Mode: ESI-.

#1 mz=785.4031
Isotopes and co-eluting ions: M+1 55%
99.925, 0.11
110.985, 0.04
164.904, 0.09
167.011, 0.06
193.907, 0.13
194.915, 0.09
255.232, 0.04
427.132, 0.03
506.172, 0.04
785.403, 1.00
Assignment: Unknown. Observed at 5.7 min. Energy setting: 30.

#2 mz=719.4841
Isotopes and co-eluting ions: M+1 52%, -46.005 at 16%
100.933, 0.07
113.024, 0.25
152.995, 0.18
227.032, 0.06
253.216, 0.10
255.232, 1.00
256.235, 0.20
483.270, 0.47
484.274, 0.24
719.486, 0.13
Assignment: PG 16:0_16:1, C38H73O10P, [M-H]-; phosphatidylglycerol (or its isomer BMP) by its class-specific fragments. Double-bond positions are not determined. Observed at 5.7 min. Energy setting: 30.
Annotated peaks: 113.024: C5H5O3-; 152.995: C3H6O5P-; 227.032: C6H12O7P-; 253.216: C16H29O2-; 255.232: C16H31O2-; 483.270: C22H44O9P-; 719.486: precursor

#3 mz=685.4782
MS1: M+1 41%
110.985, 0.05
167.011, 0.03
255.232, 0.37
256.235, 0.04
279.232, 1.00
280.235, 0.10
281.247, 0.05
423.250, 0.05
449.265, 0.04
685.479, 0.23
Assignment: C38H70O8P-; most likely C38H71O8P as [M-H]-. No structure assigned. Class: Glycerophospholipids. Confidence 1.00. Observed at 5.7 min. Energy setting: 30.
Annotated peaks: 110.985: CH4O4P-; 255.232: C16H31O2-; 279.232: C18H31O2-; 281.247: C18H33O2-; 423.250: C20H40O7P-; 449.265: C22H42O7P-; 685.479: precursor
Candidates for C38H71O8P [M-H]-, with the chance of each: CCCCCC=CCC=CCCCCCCCC(=O)OCC(COP(=O)(O)OC)OC(=O)CCCCCCCCCCCCCCC (in silico), p=0.13; CCCCCCC=CCCCCCCCC(=O)OCC(COP(=O)(O)OC)OC(=O)CCCCCCCC=CCCCCCCCC, p=0.11; CCCCCCCC=CCCCCCCCC(=O)OCC(COP(=O)(O)OC)OC(=O)CCCCCCCC=CCCCCCCC, p=0.04; something else, p=0.72

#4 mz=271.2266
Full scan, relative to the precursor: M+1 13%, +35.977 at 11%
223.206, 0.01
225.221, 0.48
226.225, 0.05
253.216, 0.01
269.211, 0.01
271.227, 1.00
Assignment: Composition C16H31O3-; not identified further. Class: Fatty Acyls. Confidence 1.00. Observed at 5.7 min. Energy setting: 30.
Annotated peaks: 225.221: C15H29O- loss of CH2O2; 271.227: precursor

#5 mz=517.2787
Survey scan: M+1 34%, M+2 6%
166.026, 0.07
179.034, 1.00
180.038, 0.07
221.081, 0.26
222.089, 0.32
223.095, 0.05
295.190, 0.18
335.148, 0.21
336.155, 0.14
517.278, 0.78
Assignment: C29H41O8-; most likely C29H42O8 as [M-H]-. No structure assigned. Confidence 0.93. Observed at 5.7 min. Energy setting: 30.
Annotated peaks: 179.034: C9H7O4-; 221.081: C12H13O4-; 222.089: C12H14O4-•; 295.190: C17H27O4-; 335.148: C18H23O6-; 336.155: C18H24O6-•; 517.278: precursor

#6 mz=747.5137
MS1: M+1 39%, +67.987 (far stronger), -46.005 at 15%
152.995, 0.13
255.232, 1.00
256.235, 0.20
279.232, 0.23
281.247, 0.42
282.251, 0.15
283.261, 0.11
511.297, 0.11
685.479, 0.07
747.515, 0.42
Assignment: Fragments are those of a phosphatidylglycerol (or its isomer BMP). Mass fits PG 16:0_18:1, C40H77O10P, as [M-H]-. Observed at 5.7 min. Energy setting: 30.
Annotated peaks: 152.995: C3H6O5P-; 255.232: C16H31O2-; 279.232: C18H31O2-; 281.247: C18H33O2-; 685.479: C38H70O8P- loss of C2H6O2; 747.515: precursor

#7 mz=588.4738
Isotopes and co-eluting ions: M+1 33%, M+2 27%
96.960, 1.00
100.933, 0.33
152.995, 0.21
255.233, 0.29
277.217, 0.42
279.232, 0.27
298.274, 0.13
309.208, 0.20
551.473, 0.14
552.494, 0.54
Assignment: Unassigned. Observed at 5.8 min. Energy setting: 30.

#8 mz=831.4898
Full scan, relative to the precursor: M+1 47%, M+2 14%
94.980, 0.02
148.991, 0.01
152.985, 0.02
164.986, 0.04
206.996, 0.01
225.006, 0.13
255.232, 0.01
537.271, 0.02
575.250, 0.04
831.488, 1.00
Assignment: No confident match or formula. Observed at 5.8 min. Energy setting: 30.

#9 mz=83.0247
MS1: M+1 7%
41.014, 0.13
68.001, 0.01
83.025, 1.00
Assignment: C3H3N2O-; most likely C3H4N2O as [M-H]-. No structure assigned. Confidence 0.98. Observed at 5.8 min. Energy setting: 30.
Annotated peaks: 68.001: C2N2O-•; 83.025: precursor
Candidates for C3H4N2O [M-H]-, with the chance of each: N-cyanoacetamide, CC(=O)NC#N, p=0.43; something else, p=0.57

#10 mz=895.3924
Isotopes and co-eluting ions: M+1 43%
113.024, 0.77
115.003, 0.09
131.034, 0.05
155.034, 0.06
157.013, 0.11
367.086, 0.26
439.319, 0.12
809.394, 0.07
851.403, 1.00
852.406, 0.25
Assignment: C44H63O19-; most likely C44H64O19 as [M-H]-. No structure assigned. Confidence 0.94. Observed at 5.8 min. Energy setting: 30.
Annotated peaks: 113.024: C5H5O3-; 115.003: C4H3O4-; 131.034: C5H7O4-; 155.034: C7H7O4-; 157.013: C6H5O5-; 367.086: C13H19O12-; 439.319: C29H43O3-; 809.394: C41H61O16- loss of C3H2O3; 851.403: C43H63O17- loss of CO2

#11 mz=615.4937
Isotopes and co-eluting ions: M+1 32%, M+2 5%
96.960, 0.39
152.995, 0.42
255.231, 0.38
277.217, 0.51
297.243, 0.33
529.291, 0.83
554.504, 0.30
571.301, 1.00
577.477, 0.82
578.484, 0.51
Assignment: Unknown. Observed at 5.8 min. Energy setting: 30.

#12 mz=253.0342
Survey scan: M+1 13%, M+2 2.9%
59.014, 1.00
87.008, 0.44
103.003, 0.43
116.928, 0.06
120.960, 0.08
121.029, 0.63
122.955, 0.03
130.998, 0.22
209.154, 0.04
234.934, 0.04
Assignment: Composition C11H9O7-; not identified further. Class: Benzene and substituted derivatives. Confidence 1.00. Observed at 5.8 min. Energy setting: 30.
Annotated peaks: 59.014: C2H3O2-; 87.008: C3H3O3-; 103.003: C3H3O4-; 121.029: C7H5O2-; 130.998: C4H3O5-

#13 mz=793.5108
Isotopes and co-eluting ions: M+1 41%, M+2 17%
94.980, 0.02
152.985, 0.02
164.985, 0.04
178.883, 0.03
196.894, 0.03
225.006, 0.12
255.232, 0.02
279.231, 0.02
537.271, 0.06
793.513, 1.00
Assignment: [M-H]- of SQDG 32:0, C41H78O12S (rule-based lipid annotation). Observed at 5.8 min. Energy setting: 30.
Annotated peaks: 94.980: CH3O3S-; 152.985: C3H5O5S-; 164.985: C4H5O5S-; 225.006: C6H9O7S-; 255.232: C16H31O2-; 279.231: C18H31O2-; 537.271: C25H45O10S-; 793.513: precursor

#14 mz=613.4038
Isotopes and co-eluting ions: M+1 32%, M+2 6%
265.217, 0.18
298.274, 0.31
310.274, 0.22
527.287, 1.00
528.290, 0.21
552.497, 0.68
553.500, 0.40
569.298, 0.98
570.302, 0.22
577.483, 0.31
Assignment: No confident match or formula. Observed at 5.8 min. Energy setting: 30.

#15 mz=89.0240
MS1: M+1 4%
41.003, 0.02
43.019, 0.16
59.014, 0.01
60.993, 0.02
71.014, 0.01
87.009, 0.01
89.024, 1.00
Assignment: Composition C3H5O3-; not identified further. Possibly formed in the source. Confidence 1.00. Observed at 5.8 min. Energy setting: 30.
Annotated peaks: 41.003: C2HO- loss of CH4O2; 43.019: C2H3O- loss of CH2O2; 60.993: CHO3- loss of C2H4; 71.014: C3H3O2- loss of H2O; 89.024: precursor

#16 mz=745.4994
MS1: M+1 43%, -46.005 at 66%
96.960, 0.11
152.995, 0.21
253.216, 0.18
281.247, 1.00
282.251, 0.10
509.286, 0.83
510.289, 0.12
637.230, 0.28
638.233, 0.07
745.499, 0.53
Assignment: [M-H]- of PG 16:1_18:1, C40H75O10P (rule-based lipid annotation). Observed at 5.8 min. Energy setting: 30.
Annotated peaks: 152.995: C3H6O5P-; 253.216: C16H29O2-; 281.247: C18H33O2-; 509.286: C24H46O9P-; 745.499: precursor

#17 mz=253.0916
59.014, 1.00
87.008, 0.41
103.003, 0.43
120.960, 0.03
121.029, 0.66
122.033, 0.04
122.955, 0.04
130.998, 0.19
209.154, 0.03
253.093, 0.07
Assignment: Composition C9H17O8-; not identified further. Confidence 0.99. Observed at 5.8 min. Energy setting: 30.
Annotated peaks: 59.014: C2H3O2-; 87.008: C3H3O3-; 103.003: C3H3O4-; 121.029: C7H5O2-; 130.998: C4H3O5-; 253.093: precursor
Candidates for C7H14O6 [M+CH3COO]-, with the chance of each: Quebrachitol, COC1C(O)C(O)C(O)C(O)C1O, p=0.10; Methyl beta-galactoside, COC1OC(CO)C(O)C(O)C1O, p=0.04; something else, p=0.86

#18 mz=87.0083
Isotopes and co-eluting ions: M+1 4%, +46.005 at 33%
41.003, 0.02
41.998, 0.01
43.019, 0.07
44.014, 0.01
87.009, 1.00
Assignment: Composition C3H3O3-; not identified further. Confidence 1.00. Observed at 5.8 min. Energy setting: 30.
Annotated peaks: 41.003: C2HO- loss of CH2O2; 43.019: C2H3O- loss of CO2; 87.009: precursor

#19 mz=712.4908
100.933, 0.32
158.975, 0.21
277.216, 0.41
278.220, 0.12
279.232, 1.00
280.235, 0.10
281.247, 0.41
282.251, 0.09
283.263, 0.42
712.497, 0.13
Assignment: Unassigned. Observed at 5.8 min. Energy setting: 30.

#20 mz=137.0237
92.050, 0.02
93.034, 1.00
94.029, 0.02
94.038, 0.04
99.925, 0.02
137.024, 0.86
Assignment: C7H5O3-; most likely C7H6O3 as [M-H]-. No structure assigned. Confidence 0.99. Observed at 5.8 min. Energy setting: 30.
Annotated peaks: 93.034: C6H5O- loss of CO2; 137.024: precursor
Candidates for C7H6O3 [M-H]-, with the chance of each: 4-Hydroxybenzoic acid, O=C(O)c1ccc(O)cc1, p=0.24; Salicylic acid, O=C(O)c1ccccc1O, p=0.15; 3-oxocyclohexa-1,4-diene-1-carboxylic acid, O=C1C=CCC(C(=O)O)=C1, p=0.03; something else, p=0.58

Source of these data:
Organism or sample type: Medicago sativa (alfalfa silage)
MS platform: Thermo Orbitrap Exploris 120
Material: alfalfa silage
Method: negative mode
Treatment: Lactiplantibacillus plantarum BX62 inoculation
Sample metadata: factor: BX62 inoculation; sample source: BX62 Silage; chromatography: Reversed phase; Phenomenex Kinetex HILIC (50 x 2.1 mm, 2.6 μm)
Dataset: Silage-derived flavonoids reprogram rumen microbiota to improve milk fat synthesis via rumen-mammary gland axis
